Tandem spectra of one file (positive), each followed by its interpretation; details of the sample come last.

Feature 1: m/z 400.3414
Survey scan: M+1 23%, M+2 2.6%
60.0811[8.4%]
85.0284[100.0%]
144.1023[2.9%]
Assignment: Peaks explained: 85.0284 C4H5O2+, 60.0811 C3H10N+. Ion formula C23H46NO4+; adduct and structure open. Class: Fatty Acyls. RT = 5.5 min CE 40.

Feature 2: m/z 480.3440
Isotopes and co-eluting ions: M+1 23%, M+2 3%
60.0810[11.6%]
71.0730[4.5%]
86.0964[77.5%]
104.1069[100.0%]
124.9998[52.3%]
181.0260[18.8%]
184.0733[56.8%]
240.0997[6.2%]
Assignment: Ion formula C24H51NO6P+; adduct and structure open. Class: Glycerophospholipids. RT = 5.7 min CE 40.

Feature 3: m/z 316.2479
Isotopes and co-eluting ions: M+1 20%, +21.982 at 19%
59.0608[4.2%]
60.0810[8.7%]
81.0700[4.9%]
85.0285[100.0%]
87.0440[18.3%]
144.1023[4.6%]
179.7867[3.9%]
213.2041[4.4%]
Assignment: Peaks explained: 87.0440 C4H7O2+, 85.0285 C4H5O2+. Ion formula C17H34NO4+; adduct and structure open. RT = 6.0 min CE 40.

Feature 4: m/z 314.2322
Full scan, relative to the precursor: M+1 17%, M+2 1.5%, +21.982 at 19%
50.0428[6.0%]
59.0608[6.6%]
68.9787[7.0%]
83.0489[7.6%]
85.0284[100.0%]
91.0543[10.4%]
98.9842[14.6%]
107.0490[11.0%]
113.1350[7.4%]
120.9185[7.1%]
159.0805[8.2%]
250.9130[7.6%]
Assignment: Ion formula C17H32NO4+; adduct and structure open. Class: Fatty Acyls. RT = 6.2 min CE 40.

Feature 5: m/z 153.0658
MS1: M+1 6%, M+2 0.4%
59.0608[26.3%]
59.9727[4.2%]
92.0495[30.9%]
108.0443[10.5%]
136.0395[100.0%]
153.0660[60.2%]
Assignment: Fragment formulas: 136.0395 C7H6NO2+, 108.0443 C6H6NO+, 92.0495 C6H6N+. Ion C7H9N2O2+, likely [M+H]+ of C7H8N2O2; structure open. RT = 6.2 min CE 40.
Candidates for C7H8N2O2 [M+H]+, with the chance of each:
- N1-Methyl-4-pyridone-3-carboxamide, Cn1ccc(=O)c(C(N)=O)c1 (0.48)
- other (0.52)

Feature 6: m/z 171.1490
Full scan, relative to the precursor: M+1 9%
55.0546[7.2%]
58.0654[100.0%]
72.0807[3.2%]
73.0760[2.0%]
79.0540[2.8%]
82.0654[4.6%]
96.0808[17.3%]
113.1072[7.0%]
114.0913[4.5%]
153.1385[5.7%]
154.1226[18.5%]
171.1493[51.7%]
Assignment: Ion C9H19N2O+, likely [M+H]+ of C9H18N2O; structure open. RT = 6.4 min CE 40.
Candidates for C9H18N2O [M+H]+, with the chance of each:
- CC1(C)CC(=NO)CC(C)(C)N1 (0.38)
- other (0.62)

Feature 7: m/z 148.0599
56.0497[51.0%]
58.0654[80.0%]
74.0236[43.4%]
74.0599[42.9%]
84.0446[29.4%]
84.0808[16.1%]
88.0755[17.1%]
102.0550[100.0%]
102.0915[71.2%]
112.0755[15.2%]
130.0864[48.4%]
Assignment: Ion C5H10NO4+, likely [M+H]+ of C5H9NO4; structure open. Class: Carboxylic acids and derivatives. RT = 7.4 min CE 40.
Candidates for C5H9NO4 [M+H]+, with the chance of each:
- threo-beta-Methylaspartic acid, CC(C(=O)O)C(N)C(=O)O (0.30)
- 2-amino-4-hydroxy-3-oxopentanoic acid, CC(O)C(=O)C(N)C(=O)O (0.13)
- 2-amino-4-formyloxybutanoic acid, NC(CCOC=O)C(=O)O (0.07)
- 2-formamido-3-hydroxybutanoic acid, CC(O)C(NC=O)C(=O)O (0.05)
- 3-amino-4-hydroxy-2-oxopentanoic acid, CC(O)C(N)C(=O)C(=O)O (0.05)
- other (0.40)

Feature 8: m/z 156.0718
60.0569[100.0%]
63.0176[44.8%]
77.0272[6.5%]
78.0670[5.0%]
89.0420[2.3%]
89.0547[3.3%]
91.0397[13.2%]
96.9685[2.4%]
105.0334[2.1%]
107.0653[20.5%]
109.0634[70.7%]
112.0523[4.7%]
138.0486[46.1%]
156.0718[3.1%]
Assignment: Unassigned. RT = 7.7 min CE 40.

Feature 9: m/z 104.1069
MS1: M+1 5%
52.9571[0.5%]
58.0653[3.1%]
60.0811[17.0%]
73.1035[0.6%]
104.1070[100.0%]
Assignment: Ion formula C5H14NO+; adduct and structure open. Class: Organonitrogen compounds. RT = 8.1 min CE 40.

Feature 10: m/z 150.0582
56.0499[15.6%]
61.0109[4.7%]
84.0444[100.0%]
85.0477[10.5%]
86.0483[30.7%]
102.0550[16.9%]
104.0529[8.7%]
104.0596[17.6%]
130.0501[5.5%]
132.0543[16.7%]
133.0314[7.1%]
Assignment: Fragments: 102.0550 C4H8NO2+, 84.0444 C4H6NO+, 56.0499 C3H6N+. Ion formula C5H12NO2S+; adduct and structure open. Class: Carboxylic acids and derivatives. RT = 8.8 min CE 40.

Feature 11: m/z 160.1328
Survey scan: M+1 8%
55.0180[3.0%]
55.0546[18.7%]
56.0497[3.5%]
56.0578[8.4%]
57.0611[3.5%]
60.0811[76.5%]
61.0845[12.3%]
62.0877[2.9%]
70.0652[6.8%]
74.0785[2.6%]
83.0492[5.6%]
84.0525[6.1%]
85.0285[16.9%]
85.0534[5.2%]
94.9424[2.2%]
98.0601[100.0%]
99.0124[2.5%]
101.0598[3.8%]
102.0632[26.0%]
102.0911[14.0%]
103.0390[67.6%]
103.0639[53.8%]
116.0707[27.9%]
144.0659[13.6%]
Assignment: Ion formula C8H18NO2+; adduct and structure open. RT = 9.0 min CE 40.

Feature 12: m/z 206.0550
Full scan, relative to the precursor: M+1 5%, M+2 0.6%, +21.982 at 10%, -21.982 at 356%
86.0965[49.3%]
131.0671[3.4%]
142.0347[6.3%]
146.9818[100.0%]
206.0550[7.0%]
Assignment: Main product ions: 146.9818 C2H5NaO4P+, 86.0965 C5H12N+. Ion formula C5H14NNaO4P+; adduct and structure open. RT = 10.7 min CE 40.
Candidates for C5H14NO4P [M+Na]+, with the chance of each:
- Phosphocholine, C[N+](C)(C)CCOP(=O)([O-])O (0.32)
- other (0.68)

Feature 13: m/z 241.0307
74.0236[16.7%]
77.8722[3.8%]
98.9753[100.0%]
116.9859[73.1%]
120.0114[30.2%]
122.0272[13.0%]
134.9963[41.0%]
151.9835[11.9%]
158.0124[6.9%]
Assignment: Cystine, NC(CSSCC(N)C(=O)O)C(=O)O; C6H12N2O4S2, [M+H]+. No standard was run. Class: Carboxylic acids and derivatives. RT = 10.9 min CE 40.
Candidates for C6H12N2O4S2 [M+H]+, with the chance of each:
- Cystine, NC(CSSCC(N)C(=O)O)C(=O)O (0.97)
- other (0.03)

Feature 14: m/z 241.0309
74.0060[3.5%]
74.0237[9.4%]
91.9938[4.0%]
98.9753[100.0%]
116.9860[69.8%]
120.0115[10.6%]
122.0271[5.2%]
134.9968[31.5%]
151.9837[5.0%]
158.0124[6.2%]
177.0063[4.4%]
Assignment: Fragments: 120.0115 C3H6NO2S+, 98.9753 H3O4S+. Cystine, NC(CSSCC(N)C(=O)O)C(=O)O; C6H12N2O4S2, [M+H]+. No standard was run. RT = 11.3 min CE 40.
Candidates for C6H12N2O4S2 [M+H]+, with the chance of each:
- Cystine, NC(CSSCC(N)C(=O)O)C(=O)O (0.93)
- other (0.07)

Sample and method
Organism: Mus musculus
Instrument: Thermo Q Exactive Orbitrap
Genotype: control (Arg1fl/fl)
Material: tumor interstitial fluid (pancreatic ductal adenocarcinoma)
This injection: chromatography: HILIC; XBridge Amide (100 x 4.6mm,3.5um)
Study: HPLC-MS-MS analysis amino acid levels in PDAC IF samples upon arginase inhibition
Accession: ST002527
